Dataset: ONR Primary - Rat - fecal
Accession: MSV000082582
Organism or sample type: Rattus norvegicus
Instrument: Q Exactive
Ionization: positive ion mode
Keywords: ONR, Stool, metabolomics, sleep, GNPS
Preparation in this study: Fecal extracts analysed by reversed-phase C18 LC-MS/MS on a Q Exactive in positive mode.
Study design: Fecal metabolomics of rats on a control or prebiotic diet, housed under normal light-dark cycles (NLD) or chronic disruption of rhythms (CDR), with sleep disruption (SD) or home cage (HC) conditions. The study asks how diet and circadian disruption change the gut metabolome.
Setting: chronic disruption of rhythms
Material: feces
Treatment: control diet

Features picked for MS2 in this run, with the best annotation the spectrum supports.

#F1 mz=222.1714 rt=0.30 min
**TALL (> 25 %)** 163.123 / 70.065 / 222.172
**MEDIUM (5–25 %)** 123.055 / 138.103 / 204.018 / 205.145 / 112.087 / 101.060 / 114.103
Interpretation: Peaks explained: 205.145 C11H17N4+, 163.123 C10H15N2+, 138.103 C7H12N3+, 114.103 C5H12N3+, 112.087 C5H10N3+, 70.065 C4H8N+. Ion formula C11H20N5+; adduct and structure open.

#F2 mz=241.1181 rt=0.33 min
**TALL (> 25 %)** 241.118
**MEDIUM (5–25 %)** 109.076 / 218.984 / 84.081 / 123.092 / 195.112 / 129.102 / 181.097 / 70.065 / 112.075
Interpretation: Main product ions: 109.076 C6H9N2+, 84.081 C5H10N+. Ion formula C11H17N2O4+; adduct and structure open.

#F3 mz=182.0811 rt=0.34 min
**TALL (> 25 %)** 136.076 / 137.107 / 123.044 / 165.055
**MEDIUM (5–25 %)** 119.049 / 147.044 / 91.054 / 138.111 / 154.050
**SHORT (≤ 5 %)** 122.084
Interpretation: Fragments: 136.076 C8H10NO+, 123.044 C7H7O2+. Ion formula C9H12NO3+; adduct and structure open. Class: Carboxylic acids and derivatives. May be an in-source fragment.

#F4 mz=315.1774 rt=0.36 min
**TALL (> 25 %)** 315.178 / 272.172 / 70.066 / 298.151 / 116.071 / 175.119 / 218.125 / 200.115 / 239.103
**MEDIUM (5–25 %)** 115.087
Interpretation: Peaks explained: 298.151 C12H20N5O4+, 272.172 C11H22N5O3+, 70.066 C4H8N+. C12H23N6O4+; most likely C12H22N6O4 as [M+H]+. No structure assigned. Class: Polypeptides.

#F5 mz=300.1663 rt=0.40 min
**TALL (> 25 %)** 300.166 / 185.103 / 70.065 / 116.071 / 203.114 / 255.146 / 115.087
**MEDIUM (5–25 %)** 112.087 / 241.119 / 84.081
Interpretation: Main product ions: 203.114 C7H15N4O3+, 185.103 C7H13N4O2+, 116.071 C5H10NO2+, 70.065 C4H8N+. C12H22N5O4+; most likely C12H21N5O4 as [M+H]+. No structure assigned.
Chance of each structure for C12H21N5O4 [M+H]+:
- N=C(N)NCCCC(NC=O)C(=O)N1CCCC1C(=O)O (in silico) 15%
- not listed 85%

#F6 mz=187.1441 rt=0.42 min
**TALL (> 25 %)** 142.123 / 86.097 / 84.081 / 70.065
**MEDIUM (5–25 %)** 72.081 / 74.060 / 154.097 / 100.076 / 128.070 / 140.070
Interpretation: Fragments: 142.123 C8H16NO+, 86.097 C5H12N+, 84.081 C5H10N+, 74.060 C3H8NO+, 72.081 C4H10N+, 70.065 C4H8N+. Ion formula C9H19N2O2+; adduct and structure open.

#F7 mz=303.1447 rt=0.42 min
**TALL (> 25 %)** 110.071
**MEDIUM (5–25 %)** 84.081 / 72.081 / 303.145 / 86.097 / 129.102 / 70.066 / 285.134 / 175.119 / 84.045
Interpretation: Assigned ions: 110.071 C5H8N3+, 84.081 C5H10N+. C15H19N4O3+; most likely C15H18N4O3 as [M+H]+. No structure assigned. Class: Carboxylic acids and derivatives.
Chance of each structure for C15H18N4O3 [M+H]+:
- Histidinyl-Phenylalanine, NC(Cc1cnc[nH]1)C(=O)NC(Cc1ccccc1)C(=O)O 16%
- Phe-his, NC(Cc1ccccc1)C(=O)NC(Cc1cnc[nH]1)C(=O)O 6%
- not listed 78%

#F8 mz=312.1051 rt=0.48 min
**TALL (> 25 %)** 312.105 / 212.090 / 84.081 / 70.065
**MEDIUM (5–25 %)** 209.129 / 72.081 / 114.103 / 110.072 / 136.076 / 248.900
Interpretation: Fragments: 212.090 C8H15NNaO4+, 84.081 C5H10N+, 70.065 C4H8N+. C12H19NNaO7+; most likely C12H19NO7 as [M+Na]+. No structure assigned. Class: Carboxylic acids and derivatives.
Chance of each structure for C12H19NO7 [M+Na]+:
- O=C(O)CCCCCC(NC(=O)CCC(=O)O)C(=O)O (in silico) 15%
- not listed 85%

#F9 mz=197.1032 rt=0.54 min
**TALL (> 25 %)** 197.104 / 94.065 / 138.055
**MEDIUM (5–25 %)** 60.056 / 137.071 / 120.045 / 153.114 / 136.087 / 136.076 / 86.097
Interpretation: Main product ions: 138.055 C7H8NO2+, 137.071 C7H9N2O+, 94.065 C6H8N+. Best ion formula, uncertain: C8H13N4O2+.

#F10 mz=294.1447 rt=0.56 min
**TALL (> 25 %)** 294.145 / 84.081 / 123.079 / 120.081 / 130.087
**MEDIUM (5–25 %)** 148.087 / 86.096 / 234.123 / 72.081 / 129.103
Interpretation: Best ion formula, uncertain: C14H20N3O4+. Another ion of the same compound would help confirm this.

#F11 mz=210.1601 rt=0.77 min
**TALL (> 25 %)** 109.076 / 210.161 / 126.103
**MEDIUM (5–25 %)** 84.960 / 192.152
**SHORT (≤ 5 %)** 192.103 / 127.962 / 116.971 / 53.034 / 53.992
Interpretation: Peaks explained: 126.103 C6H12N3+, 109.076 C6H9N2+. C11H20N3O+; most likely C11H19N3O as [M+H]+. No structure assigned. Class: Fatty Acyls.

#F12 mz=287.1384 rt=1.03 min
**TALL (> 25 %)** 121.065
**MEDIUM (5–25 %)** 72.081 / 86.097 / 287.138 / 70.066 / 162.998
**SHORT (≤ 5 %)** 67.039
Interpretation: Fragments: 121.065 C8H9O+, 86.097 C5H12N+, 72.081 C4H10N+. C16H19N2O3+; most likely C16H18N2O3 as [M+H]+. No structure assigned.

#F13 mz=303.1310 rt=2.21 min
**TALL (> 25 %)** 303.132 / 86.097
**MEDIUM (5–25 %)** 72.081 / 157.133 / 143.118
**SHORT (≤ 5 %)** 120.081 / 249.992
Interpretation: [M+Na]+ of C14H20N2O4: Tyrosyl-Valine, CC(C)C(NC(=O)C(N)Cc1ccc(O)cc1)C(=O)O, or an isomer much like it. Class: Carboxylic acids and derivatives. Another ion of the same compound would help confirm this.

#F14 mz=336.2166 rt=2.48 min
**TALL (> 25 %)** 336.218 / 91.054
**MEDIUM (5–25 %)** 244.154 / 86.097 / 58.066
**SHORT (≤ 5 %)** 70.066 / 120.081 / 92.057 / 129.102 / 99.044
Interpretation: Assigned ions: 244.154 C12H22NO4+, 91.054 C7H7+, 86.097 C5H12N+, 58.066 C3H8N+. Best ion formula, uncertain: C19H30NO4+.

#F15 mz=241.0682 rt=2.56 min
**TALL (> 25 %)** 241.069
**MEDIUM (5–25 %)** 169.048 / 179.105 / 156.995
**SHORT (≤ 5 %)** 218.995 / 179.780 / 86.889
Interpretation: C9H14NaO6+; most likely C9H14O6 as [M+Na]+. No structure assigned.

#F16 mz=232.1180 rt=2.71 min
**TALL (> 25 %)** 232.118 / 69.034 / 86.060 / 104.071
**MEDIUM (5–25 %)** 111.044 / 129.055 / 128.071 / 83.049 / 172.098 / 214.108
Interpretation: Fragment formulas: 129.055 C6H9O3+, 128.071 C6H10NO2+, 111.044 C6H7O2+, 104.071 C4H10NO2+, 86.060 C4H8NO+, 69.034 C4H5O+. Ion formula C10H18NO5+; adduct and structure open.

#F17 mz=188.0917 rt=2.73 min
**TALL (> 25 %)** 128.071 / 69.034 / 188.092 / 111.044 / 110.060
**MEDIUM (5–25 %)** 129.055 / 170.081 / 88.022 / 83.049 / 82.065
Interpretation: Assigned ions: 128.071 C6H10NO2+, 111.044 C6H7O2+, 69.034 C4H5O+. Ion formula C8H14NO4+; adduct and structure open.

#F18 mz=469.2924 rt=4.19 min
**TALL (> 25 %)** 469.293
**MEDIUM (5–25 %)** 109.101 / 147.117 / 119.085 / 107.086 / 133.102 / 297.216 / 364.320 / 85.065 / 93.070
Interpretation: Ion formula C27H42NaO5+; adduct and structure open. Another ion of the same compound would help confirm this.

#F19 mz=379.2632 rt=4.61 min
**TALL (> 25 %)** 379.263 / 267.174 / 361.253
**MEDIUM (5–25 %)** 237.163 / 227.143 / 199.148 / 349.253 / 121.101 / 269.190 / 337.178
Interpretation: Main product ions: 361.253 C26H33O+, 349.253 C25H33O+, 267.174 C19H23O+, 237.163 C18H21+, 227.143 C16H19O+, 199.148 C15H19+. The ion is best explained as C26H35O2+.

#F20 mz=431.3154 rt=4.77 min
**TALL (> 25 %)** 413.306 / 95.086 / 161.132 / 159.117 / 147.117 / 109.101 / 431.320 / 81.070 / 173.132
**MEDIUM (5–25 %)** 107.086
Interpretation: Fragments: 413.306 C27H41O3+, 161.132 C12H17+, 159.117 C12H15+, 147.117 C11H15+, 109.101 C8H13+, 95.086 C7H11+. Level 3: related to the [M+H-2H2O]+ ion of Muricholic acid, CC(CCC(=O)O)C1CCC2C3C(O)C(O)C4CC(O)CCC4(C)C3CCC12C, with +C3H6O (+58.0419 Da). 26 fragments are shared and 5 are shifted. Ion formula C27H43O4+. The scaffold is a hypothesis.

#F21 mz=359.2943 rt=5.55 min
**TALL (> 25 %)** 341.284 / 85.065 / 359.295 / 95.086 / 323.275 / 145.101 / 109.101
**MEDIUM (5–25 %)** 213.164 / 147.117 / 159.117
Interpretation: Ion formula C24H39O2+; adduct and structure open. Class: Steroids and steroid derivatives.
Chance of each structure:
- CC(CCCO)C1CCC2=C3CCC4CC(O)CCC4(C)C3CC(O)C21C as [M+H-H2O]+ 17%
- 5beta-Cholane-3alpha,7alpha,12alpha,24-tetrol, CC(CCCO)C1CCC2C3C(O)CC4CC(O)CCC4(C)C3CC(O)C12C as [M+H-2H2O]+ 7%
- not listed 76%

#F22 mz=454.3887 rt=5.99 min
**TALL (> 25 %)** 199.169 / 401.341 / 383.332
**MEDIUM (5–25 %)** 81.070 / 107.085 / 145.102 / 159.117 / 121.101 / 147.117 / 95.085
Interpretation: Assigned ions: 401.341 C27H45O2+, 383.332 C27H43O+, 199.169 C12H23O2+, 81.070 C6H9+. Ion formula C27H52NO4+; adduct and structure open. Class: Steroids and steroid derivatives.

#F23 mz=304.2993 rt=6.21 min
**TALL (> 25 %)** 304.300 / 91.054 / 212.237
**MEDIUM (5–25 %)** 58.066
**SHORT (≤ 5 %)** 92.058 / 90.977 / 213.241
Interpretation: Assigned ions: 212.237 C14H30N+, 91.054 C7H7+, 58.066 C3H8N+. Ion formula C21H38N+; adduct and structure open. Class: Benzene and substituted derivatives.

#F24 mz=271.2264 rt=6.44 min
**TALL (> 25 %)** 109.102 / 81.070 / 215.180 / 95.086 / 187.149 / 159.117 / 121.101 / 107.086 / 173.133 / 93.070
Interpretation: Peaks explained: 109.102 C8H13+, 95.086 C7H11+, 81.070 C6H9+. Ion formula C16H31O3+; adduct and structure open.

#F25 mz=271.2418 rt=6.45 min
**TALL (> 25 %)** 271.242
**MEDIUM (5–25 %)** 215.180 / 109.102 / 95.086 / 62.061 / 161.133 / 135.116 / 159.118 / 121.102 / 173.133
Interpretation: Fragment formulas: 215.180 C16H23+, 161.133 C12H17+, 109.102 C8H13+, 95.086 C7H11+. Ion formula C20H31+; adduct and structure open.

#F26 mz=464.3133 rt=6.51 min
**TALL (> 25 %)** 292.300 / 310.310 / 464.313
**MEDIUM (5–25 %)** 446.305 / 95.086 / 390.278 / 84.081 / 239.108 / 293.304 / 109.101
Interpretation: Fragments: 310.310 C20H40NO+, 292.300 C20H38N+. C23H47NO6P+; most likely C23H46NO6P as [M+H]+. No structure assigned. Class: Glycerophospholipids.
Chance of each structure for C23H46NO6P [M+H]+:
- CCCCCC=CCC=CCCCCCCCCNCCOP(=O)(O)OCC(O)CO (in silico) 13%
- not listed 87%

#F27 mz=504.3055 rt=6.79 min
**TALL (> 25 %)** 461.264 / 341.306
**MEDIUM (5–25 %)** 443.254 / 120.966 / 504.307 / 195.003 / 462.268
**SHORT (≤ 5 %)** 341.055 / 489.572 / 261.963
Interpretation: Fragments: 461.264 C21H43NaO7P+, 341.306 C21H41O3+. LPE 18:0, C23H48NO7P, [M+Na]+ (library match). Compound class: lysophosphatidylethanolamine.

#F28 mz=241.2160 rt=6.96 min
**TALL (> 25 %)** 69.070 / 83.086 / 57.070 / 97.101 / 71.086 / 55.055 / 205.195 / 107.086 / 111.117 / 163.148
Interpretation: Main product ions: 97.101 C7H13+, 83.086 C6H11+, 69.070 C5H9+, 57.070 C4H9+. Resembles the [M+H-H2O]+ spectrum of 16-hydroxypalmitic acid (O=C(O)CCCCCCCCCCCCCCCO, m/z 255.2319); the precursor differs by -CH2. 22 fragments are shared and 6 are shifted. That gives C15H29O2+. The scaffold is a hypothesis.

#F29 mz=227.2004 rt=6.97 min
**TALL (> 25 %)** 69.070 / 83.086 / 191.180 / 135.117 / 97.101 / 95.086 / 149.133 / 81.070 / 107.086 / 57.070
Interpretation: Main product ions: 191.180 C14H23+, 83.086 C6H11+, 69.070 C5H9+. Ion formula C14H27O2+; adduct and structure open.

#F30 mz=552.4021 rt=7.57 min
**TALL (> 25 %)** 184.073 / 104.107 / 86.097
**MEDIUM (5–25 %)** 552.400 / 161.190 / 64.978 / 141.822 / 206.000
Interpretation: Fragment formulas: 184.073 C5H15NO4P+, 104.107 C5H14NO+. LPC 20:0, C28H58NO7P, [M+H]+; lysophosphatidylcholine by its class-specific fragments.

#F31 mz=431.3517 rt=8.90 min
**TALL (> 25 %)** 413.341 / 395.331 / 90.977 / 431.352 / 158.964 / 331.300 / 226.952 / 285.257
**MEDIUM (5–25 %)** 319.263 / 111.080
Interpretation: Assigned ions: 413.341 C28H45O2+, 395.331 C28H43O+, 331.300 C23H39O+, 319.263 C21H35O2+, 285.257 C21H33+, 111.080 C7H11O+. Ion formula C28H47O3+; adduct and structure open. Class: Steroids and steroid derivatives.
